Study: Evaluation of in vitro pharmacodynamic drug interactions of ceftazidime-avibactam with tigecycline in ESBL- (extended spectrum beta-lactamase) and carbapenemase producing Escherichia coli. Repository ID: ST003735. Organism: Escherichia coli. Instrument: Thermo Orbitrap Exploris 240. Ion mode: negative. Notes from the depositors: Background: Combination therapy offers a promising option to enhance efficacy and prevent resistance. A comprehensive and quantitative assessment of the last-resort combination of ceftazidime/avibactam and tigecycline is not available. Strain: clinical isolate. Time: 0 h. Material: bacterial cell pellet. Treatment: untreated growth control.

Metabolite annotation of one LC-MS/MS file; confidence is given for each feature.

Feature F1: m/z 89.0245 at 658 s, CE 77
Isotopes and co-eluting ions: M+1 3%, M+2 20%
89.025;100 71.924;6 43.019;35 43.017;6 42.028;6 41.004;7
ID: Ion formula C3H5O3-; adduct and structure open. Estimated probability 1.00.
Fragment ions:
- 41.004 C2HO- (loss of CH4O2)
- 43.019 C2H3O- (loss of CH2O2)
- 89.025 C3H5O3- (precursor)

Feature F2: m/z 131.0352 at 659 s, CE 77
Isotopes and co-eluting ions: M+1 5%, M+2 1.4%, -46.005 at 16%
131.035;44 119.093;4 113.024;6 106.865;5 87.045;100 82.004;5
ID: Ion formula C5H7O4-; adduct and structure open. Estimated probability 1.00.
Fragment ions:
- 87.045 C4H7O2- (loss of CO2)
- 113.024 C5H5O3- (loss of H2O)
- 131.035 C5H7O4- (precursor)

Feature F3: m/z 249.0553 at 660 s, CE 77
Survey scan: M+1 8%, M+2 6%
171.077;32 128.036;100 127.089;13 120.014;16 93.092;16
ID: gamma-Glutamylcysteine, NC(CCC(=O)NC(CS)C(=O)O)C(=O)O; C8H14N2O5S, [M-H]-. No standard was run. Estimated probability 0.91.
Fragment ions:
- 120.014 C3H6NO2S-
- 127.089 C6H11N2O-
- 128.036 C5H6NO3- (piece *C(=O)CCC(N)C(=O)O)
- 171.077 C7H11N2O3- (loss of CH2O2S)
Chance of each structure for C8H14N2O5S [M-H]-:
- gamma-Glutamylcysteine, NC(CCC(=O)NC(CS)C(=O)O)C(=O)O: 91%
- not listed: 9%

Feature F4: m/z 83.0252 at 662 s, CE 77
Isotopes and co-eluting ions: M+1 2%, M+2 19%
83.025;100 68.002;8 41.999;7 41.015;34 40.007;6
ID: Likely formula C3H4N2O ([M-H]-, ion C3H3N2O-). Estimated probability 0.98.
Fragment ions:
- 41.999 CNO- (loss of C2H3N)
- 68.002 C2N2O-•
- 83.025 C3H3N2O- (precursor)
Chance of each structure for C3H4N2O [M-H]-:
- N-cyanoacetamide, CC(=O)NC#N: 43%
- not listed: 57%

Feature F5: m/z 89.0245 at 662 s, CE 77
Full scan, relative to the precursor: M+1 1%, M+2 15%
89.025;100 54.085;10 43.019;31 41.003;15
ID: Ion formula C3H5O3-; adduct and structure open. Estimated probability 1.00.
Fragment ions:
- 41.003 C2HO- (loss of CH4O2)
- 43.019 C2H3O- (loss of CH2O2)
- 89.025 C3H5O3- (precursor)

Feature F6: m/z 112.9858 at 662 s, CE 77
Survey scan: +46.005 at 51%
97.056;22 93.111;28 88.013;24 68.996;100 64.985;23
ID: Likely formula C2HF3O2 ([M-H]-, ion C2F3O2-). Estimated probability 0.92.
Fragment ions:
- 68.996 CF3- (loss of CO2)
Chance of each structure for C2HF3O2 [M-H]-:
- Trifluoroacetic acid, O=C(O)C(F)(F)F: 49%
- 2,2-difluoro-2-hydroxyacetyl fluoride, O=C(F)C(O)(F)F: 12%
- 3,3,4-trifluorodioxetane, FC1OOC1(F)F: 5%
- not listed: 34%

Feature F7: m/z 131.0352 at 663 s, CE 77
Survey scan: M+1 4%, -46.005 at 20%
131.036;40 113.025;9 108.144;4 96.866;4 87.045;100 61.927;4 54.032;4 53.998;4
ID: Ion formula C5H7O4-; adduct and structure open. Estimated probability 1.00.
Fragment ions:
- 87.045 C4H7O2- (loss of CO2)
- 113.025 C5H5O3- (loss of H2O)
- 131.036 C5H7O4- (precursor)

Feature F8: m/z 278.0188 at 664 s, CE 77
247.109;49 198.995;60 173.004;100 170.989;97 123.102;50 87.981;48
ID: No confident match or formula.

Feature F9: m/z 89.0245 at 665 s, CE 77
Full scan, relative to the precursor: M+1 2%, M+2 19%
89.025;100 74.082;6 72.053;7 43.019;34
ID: Ion formula C3H5O3-; adduct and structure open. Estimated probability 1.00.
Fragment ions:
- 43.019 C2H3O- (loss of CH2O2)
- 89.025 C3H5O3- (precursor)

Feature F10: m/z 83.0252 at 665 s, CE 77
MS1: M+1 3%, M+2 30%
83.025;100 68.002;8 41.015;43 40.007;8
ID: Likely formula C3H4N2O ([M-H]-, ion C3H3N2O-). Estimated probability 0.99.
Fragment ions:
- 68.002 C2N2O-•
- 83.025 C3H3N2O- (precursor)
Chance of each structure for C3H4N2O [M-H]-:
- N-cyanoacetamide, CC(=O)NC#N: 43%
- not listed: 57%

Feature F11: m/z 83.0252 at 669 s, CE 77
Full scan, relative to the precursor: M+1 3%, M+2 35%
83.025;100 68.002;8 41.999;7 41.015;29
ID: Likely formula C3H4N2O ([M-H]-, ion C3H3N2O-). Estimated probability 0.99.
Fragment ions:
- 41.999 CNO- (loss of C2H3N)
- 68.002 C2N2O-•
- 83.025 C3H3N2O- (precursor)
Chance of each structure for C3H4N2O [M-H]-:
- N-cyanoacetamide, CC(=O)NC#N: 37%
- not listed: 63%

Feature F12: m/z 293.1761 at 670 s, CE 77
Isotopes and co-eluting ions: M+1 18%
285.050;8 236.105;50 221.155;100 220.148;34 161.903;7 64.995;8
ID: Level 4: C17H25O4-.
Fragment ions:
- 220.148 C14H20O2-•
- 221.155 C14H21O2- (loss of C3H4O2)
- 236.105 C13H16O4-•

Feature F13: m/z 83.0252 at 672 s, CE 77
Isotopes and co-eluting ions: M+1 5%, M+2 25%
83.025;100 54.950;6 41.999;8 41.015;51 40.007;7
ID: Likely formula C3H4N2O ([M-H]-, ion C3H3N2O-). Estimated probability 0.95.
Fragment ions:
- 41.999 CNO- (loss of C2H3N)
- 83.025 C3H3N2O- (precursor)
Chance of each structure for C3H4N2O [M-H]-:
- N-cyanoacetamide, CC(=O)NC#N: 30%
- not listed: 70%

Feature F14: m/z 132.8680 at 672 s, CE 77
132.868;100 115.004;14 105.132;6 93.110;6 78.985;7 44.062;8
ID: Not annotated.

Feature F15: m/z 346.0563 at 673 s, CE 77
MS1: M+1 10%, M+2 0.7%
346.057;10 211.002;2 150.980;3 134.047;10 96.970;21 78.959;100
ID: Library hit: adenosine 5'-monophosphate; C10H14N5O7P; [M-H]-; Nc1ncnc2c1ncn2C1OC(COP(=O)(O)O)C(O)C1O. Ambiguous: 3'-AMP (Nc1ncnc2c1ncn2C1OC(CO)C(OP(=O)(O)O)C1O) fits too.
Fragment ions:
- 78.959 O3P-
- 96.970 H2O4P-
- 134.047 C5H4N5-
- 150.980 C3H4O5P-
- 211.002 C5H8O7P-
- 346.057 C10H13N5O7P- (precursor)

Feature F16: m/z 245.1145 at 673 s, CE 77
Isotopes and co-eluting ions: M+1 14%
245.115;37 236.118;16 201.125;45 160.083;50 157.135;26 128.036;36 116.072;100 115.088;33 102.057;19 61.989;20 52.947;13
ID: Ion formula C10H17N2O5-; adduct and structure open. Estimated probability 1.00.
Fragment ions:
- 102.057 C4H8NO2-
- 115.088 C5H11N2O-
- 116.072 C5H10NO2-
- 128.036 C5H6NO3-
- 157.135 C8H17N2O- (loss of C2O4)
- 201.125 C9H17N2O3- (loss of CO2)
- 245.115 C10H17N2O5- (precursor)

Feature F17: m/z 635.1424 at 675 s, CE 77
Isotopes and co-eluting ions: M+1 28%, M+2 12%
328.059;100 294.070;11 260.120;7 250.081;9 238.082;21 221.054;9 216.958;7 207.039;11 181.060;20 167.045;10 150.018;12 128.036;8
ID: No confident match or formula.

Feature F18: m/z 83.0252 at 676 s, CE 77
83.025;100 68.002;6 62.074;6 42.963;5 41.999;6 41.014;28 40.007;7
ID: Likely formula C3H4N2O ([M-H]-, ion C3H3N2O-). Estimated probability 0.95.
Fragment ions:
- 41.999 CNO- (loss of C2H3N)
- 68.002 C2N2O-•
- 83.025 C3H3N2O- (precursor)
Chance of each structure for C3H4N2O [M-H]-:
- N-cyanoacetamide, CC(=O)NC#N: 43%
- not listed: 57%

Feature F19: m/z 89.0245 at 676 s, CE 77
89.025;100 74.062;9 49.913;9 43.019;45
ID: Ion formula C3H5O3-; adduct and structure open. Estimated probability 1.00.
Fragment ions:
- 43.019 C2H3O- (loss of CH2O2)
- 89.025 C3H5O3- (precursor)

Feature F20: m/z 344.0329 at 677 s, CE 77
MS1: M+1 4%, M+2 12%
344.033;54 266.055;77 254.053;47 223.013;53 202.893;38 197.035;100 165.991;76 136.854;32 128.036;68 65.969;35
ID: Unknown.

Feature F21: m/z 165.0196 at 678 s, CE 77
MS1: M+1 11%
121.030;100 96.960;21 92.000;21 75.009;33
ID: Likely formula C8H6O4 ([M-H]-, ion C8H5O4-). Estimated probability 0.98.
Fragment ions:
- 121.030 C7H5O2- (loss of CO2)
Chance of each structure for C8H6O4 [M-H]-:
- Terephthalic acid, O=C(O)c1ccc(C(=O)O)cc1: 36%
- not listed: 64%

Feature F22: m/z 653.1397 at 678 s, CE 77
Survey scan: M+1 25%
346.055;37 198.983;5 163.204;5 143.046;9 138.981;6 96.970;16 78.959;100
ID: Unknown.

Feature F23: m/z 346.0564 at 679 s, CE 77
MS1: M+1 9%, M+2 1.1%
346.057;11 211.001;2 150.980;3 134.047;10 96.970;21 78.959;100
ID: [M-H]- of adenosine 5'-monophosphate (C10H14N5O7P); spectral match. Nc1ncnc2c1ncn2C1OC(COP(=O)(O)O)C(O)C1O Alternative with the same formula: 3'-AMP (Nc1ncnc2c1ncn2C1OC(CO)C(OP(=O)(O)O)C1O). Possibly an in-source product of F22.
Fragment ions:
- 78.959 O3P-
- 96.970 H2O4P-
- 134.047 C5H4N5-
- 150.980 C3H4O5P-
- 346.057 C10H13N5O7P- (precursor)

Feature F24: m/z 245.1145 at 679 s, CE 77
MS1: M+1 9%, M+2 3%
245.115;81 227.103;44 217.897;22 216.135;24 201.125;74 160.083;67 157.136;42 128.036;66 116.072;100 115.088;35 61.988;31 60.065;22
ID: Ion formula C10H17N2O5-; adduct and structure open. Estimated probability 1.00.
Fragment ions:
- 115.088 C5H11N2O-
- 116.072 C5H10NO2-
- 128.036 C5H6NO3-
- 201.125 C9H17N2O3- (loss of CO2)
- 227.103 C10H15N2O4- (loss of H2O)
- 245.115 C10H17N2O5- (precursor)

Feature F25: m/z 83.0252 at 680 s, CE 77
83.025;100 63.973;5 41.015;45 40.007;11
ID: Ion formula C3H3N2O-; adduct and structure open. Estimated probability 1.00.
Chance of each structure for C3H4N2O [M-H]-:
- 1,3-Dihydroimidazol-2-one, O=c1[nH]cc[nH]1: 28%
- Cyanoacetamide, N#CCC(N)=O: 4%
- 4H-1,3-oxazol-5-imine, N=C1CN=CO1: 4%
- not listed: 64%

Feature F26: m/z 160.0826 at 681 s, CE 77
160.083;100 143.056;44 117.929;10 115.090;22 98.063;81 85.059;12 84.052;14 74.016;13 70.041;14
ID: Unassigned.

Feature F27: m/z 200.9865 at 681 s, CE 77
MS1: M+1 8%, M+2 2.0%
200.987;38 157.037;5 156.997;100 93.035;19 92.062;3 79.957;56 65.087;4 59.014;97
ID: Likely formula C7H6O5S ([M-H]-, ion C7H5O5S-). Estimated probability 0.99.
Fragment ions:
- 93.035 C6H5O-
- 156.997 C6H5O3S- (loss of CO2)
- 200.987 C7H5O5S- (precursor)
Chance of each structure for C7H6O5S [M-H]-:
- 4-sulfobenzoic acid, O=C(O)c1ccc(S(=O)(=O)O)cc1: 27%
- 3-Sulfobenzoic acid, O=C(O)c1cccc(S(=O)(=O)O)c1: 8%
- 2-sulfobenzoic acid, O=C(O)c1ccccc1S(=O)(=O)O: 8%
- not listed: 57%

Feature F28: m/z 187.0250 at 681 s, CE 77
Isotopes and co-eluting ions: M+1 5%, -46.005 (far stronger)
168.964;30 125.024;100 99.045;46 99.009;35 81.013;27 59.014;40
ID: Ion formula C7H7O6-; adduct and structure open. Estimated probability 1.00.
Fragment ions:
- 59.014 C2H3O2-
- 99.009 C4H3O3- (loss of C3H4O3)
- 99.045 C5H7O2- (loss of C2O4)
- 125.024 C6H5O3- (loss of CH2O3)

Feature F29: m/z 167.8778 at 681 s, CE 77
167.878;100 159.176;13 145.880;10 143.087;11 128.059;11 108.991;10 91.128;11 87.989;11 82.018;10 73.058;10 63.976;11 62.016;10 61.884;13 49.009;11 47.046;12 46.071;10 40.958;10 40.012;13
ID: No annotation.
